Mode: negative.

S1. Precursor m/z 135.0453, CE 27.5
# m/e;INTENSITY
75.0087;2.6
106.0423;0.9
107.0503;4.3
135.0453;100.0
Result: C8H7O2-; most likely C8H8O2 as [M-H]-. No structure assigned. Estimated probability 0.99.
Ranked candidates for C8H8O2 [M-H]-: 3-hydroxy-4-methylbenzaldehyde, Cc1ccc(C=O)cc1O 0.21; 4-Hydroxy-3-methylbenzaldehyde, Cc1cc(C=O)ccc1O 0.07; 3,4-Dihydroxystyrene, C=Cc1ccc(O)c(O)c1 0.04; 3-Hydroxy-5-methylbenzaldehyde, Cc1cc(O)cc(C=O)c1 0.03; other 0.65
Fragment ions: 106.0423: C7H6O-•; 107.0503: C7H7O- (loss of CO); 135.0453: C8H7O2- precursor

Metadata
Source given for the study: Coptis chinensis
Mass spectrometer: Q Exactive
Project: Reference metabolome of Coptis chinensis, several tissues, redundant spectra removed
